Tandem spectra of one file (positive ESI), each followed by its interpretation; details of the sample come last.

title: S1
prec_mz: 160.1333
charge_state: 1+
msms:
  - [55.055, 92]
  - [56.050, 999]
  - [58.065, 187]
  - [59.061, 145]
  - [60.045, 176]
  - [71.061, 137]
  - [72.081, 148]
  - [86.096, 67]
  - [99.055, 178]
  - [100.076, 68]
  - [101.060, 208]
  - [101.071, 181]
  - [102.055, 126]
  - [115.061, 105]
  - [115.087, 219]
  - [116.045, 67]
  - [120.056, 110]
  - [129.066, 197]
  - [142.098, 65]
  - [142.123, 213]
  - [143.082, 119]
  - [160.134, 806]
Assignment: The ion is C8H18NO2+. It comes off at 0.8 min.

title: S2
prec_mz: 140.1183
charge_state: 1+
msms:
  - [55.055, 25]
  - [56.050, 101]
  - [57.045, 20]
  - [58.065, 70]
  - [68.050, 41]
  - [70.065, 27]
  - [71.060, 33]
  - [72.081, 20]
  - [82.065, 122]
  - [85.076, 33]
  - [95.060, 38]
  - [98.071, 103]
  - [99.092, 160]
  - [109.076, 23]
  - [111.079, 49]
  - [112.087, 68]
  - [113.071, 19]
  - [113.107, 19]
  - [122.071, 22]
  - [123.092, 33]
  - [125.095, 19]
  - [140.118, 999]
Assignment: Fragments: 99.092 C5H11N2+, 82.065 C5H8N+. The ion is C7H14N3+. It comes off at 0.8 min.

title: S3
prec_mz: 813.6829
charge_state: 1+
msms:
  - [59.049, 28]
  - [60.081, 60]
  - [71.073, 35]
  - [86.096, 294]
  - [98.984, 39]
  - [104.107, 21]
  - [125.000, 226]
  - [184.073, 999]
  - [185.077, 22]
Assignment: Fragments are those of a sphingomyelin. Mass fits SM 42:2;O2, C47H93N2O6P, as [M+H]+. It comes off at 0.9 min.

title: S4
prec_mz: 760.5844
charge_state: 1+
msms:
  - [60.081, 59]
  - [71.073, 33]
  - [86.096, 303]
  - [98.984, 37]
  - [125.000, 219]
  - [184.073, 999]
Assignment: Fragments: 184.073 C5H15NO4P+, 125.000 C2H6O4P+, 86.096 C5H12N+, 60.081 C3H10N+. PC 34:1, C42H82NO8P, [M+H]+; phosphatidylcholine by its class-specific fragments. It comes off at 0.9 min.

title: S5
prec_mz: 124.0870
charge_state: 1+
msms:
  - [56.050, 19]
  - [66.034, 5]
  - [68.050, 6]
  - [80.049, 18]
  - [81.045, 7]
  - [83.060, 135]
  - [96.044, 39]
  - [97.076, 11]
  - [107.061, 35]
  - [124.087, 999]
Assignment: Main product ions: 107.061 C6H7N2+, 83.060 C4H7N2+, 80.049 C5H6N+, 56.050 C3H6N+. The ion is C6H10N3+. It comes off at 0.9 min.

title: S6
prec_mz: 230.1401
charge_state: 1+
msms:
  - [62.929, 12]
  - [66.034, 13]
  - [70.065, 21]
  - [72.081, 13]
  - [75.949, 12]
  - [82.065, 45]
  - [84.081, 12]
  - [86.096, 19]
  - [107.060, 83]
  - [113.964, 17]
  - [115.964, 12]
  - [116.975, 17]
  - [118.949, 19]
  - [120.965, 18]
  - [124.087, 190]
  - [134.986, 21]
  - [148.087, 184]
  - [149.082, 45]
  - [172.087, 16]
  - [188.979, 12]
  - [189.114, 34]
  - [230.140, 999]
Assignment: Main product ions: 189.114 C10H13N4+, 149.082 C7H9N4+, 148.087 C8H10N3+, 124.087 C6H10N3+, 107.060 C6H7N2+, 82.065 C5H8N+. The ion is C12H16N5+. It comes off at 0.9 min.

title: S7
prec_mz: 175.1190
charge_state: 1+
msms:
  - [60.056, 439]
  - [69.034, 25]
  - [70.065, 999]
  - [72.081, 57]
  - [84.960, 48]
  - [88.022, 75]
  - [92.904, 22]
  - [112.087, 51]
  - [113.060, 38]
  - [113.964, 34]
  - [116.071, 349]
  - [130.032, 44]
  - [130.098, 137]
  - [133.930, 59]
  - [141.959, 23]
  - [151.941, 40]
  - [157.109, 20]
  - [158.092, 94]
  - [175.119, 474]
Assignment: Putatively Arginine (C6H14N4O2, [M+H]+): N=C(N)NCCCC(N)C(=O)O. Class: Organic acids and derivatives / Carboxylic acids and derivatives. It comes off at 0.9 min.

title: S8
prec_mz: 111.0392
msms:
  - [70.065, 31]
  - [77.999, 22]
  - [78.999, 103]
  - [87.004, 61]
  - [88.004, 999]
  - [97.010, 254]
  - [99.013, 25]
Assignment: No confident match or formula. It comes off at 1.0 min.

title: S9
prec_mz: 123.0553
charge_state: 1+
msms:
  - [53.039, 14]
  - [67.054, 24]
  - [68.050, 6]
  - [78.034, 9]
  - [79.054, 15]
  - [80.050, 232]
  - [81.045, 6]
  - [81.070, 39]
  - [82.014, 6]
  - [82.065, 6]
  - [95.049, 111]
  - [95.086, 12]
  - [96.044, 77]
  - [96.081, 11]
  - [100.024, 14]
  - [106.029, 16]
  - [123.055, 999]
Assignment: Formula C6H6N2O, ion [M+H]+. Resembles Nicotinamide (O=C(N)c1cccnc1) but not peak for peak; possibly an isomer. The spectrum does not separate it from Isonicotinamide (NC(=O)c1ccncc1). It comes off at 1.3 min.

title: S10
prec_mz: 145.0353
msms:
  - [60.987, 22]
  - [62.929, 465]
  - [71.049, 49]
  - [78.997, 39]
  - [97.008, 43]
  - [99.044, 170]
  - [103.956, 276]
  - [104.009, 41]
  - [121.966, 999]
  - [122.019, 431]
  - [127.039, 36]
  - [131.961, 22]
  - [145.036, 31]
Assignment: Unassigned. It comes off at 1.3 min.

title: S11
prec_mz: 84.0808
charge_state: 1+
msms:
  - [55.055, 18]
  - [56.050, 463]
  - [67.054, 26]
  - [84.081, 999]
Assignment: The ion is C5H10N+. It comes off at 1.3 min.

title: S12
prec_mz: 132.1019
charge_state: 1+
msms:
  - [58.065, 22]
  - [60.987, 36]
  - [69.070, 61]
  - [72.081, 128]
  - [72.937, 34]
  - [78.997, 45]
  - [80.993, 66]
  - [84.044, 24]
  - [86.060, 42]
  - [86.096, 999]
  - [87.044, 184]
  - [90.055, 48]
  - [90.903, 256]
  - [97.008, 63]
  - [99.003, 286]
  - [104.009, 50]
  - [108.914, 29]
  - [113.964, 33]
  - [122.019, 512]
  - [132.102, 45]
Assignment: C6H14NO2+; most likely C6H13NO2 as [M+H]+. No structure assigned. Likely class: Carboxylic acids and derivatives. It comes off at 1.3 min.
Ranked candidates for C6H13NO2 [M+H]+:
0.15 Leucine, CC(C)CC(N)C(=O)O
0.13 Isoleucine, CCC(C)C(N)C(=O)O
0.03 Norleucine, CCCCC(N)C(=O)O
0.69 something else

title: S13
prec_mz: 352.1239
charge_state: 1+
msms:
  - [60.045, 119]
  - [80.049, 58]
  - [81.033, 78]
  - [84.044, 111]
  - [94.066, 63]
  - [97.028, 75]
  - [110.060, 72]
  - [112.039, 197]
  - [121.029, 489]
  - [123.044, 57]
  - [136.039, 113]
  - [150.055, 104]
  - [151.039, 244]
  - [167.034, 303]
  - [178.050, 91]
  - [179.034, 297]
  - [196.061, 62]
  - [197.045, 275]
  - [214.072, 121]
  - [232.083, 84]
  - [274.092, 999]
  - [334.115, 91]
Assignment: Main product ions: 274.092 C11H16NO7+, 167.034 C8H7O4+, 121.029 C7H5O2+. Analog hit: Aceneuramic acid | CC(=O)NC(C(O)CC(=O)C(=O)O)C(O)C(O)C(O)CO | [M+H]+ | delta +42.0106 | +C2H2O. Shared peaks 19, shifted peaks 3. Formula C13H21NO10, [M+H]+. Treat the relationship as a lead only. It comes off at 1.4 min.

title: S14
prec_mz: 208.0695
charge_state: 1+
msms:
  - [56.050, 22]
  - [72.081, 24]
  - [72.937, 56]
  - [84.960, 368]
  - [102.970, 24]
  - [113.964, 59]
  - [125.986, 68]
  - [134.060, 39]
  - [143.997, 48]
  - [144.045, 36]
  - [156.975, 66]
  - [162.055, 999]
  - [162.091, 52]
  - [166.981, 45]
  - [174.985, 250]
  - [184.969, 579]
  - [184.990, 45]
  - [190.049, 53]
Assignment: Unassigned. It comes off at 1.4 min.

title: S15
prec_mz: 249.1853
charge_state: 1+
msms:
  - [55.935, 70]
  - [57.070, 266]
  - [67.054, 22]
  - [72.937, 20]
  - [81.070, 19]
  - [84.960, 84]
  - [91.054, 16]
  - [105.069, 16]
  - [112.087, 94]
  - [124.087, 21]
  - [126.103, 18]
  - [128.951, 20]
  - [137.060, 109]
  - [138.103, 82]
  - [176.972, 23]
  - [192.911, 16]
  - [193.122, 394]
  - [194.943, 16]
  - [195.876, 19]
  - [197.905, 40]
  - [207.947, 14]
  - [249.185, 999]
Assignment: C16H25O2+; most likely C16H24O2 as [M+H]+. No structure assigned. It comes off at 1.6 min.
Ranked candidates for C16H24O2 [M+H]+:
0.44 3',5'-Bis(tert-butyl)-4'-hydroxyacetophenone, CC(=O)c1cc(C(C)(C)C)c(O)c(C(C)(C)C)c1
0.56 something else

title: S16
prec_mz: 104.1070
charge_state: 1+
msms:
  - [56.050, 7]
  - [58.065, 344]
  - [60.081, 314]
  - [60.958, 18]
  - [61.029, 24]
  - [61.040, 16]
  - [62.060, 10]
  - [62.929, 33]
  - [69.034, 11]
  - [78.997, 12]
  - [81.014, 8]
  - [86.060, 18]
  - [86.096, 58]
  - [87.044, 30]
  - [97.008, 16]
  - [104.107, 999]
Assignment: Fragments: 86.096 C5H12N+, 60.081 C3H10N+, 58.065 C3H8N+. The ion is C5H14NO+. It comes off at 1.6 min.

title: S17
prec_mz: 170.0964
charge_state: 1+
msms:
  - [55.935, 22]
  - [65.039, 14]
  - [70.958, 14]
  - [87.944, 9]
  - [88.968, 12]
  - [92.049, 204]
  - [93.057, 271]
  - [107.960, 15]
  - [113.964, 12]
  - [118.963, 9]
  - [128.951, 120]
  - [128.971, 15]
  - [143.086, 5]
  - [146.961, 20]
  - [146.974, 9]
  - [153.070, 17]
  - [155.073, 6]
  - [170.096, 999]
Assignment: The ion is C12H12N+. Likely class: Benzene and substituted derivatives. It comes off at 1.6 min.

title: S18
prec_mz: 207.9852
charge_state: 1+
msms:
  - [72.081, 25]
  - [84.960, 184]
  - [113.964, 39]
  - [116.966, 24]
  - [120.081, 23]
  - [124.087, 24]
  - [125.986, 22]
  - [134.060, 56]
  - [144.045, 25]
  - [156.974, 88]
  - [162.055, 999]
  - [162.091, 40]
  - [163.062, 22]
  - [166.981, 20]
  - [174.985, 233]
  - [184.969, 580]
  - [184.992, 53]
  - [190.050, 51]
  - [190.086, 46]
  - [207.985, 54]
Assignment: Not annotated. It comes off at 1.6 min.

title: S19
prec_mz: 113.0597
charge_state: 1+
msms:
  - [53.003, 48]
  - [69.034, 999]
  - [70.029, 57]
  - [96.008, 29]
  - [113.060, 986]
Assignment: The ion is C6H9O2+. It comes off at 1.7 min.

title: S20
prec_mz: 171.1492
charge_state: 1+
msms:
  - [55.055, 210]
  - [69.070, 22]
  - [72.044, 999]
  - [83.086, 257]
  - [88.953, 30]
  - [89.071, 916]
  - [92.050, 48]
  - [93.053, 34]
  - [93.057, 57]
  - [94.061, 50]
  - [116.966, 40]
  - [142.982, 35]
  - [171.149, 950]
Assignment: C9H19N2O+; most likely C9H18N2O as [M+H]+. No structure assigned. It comes off at 1.8 min.
Ranked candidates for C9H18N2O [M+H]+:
0.25 3-Cyclohexyl-1,1-dimethylurea, CN(C)C(=O)NC1CCCCC1
0.75 something else

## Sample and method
Mass spectrometer: Q Exactive
Run type: blank
Method: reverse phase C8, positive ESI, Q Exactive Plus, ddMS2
Project: Mice GIMap Large-Intestine Positive
MassIVE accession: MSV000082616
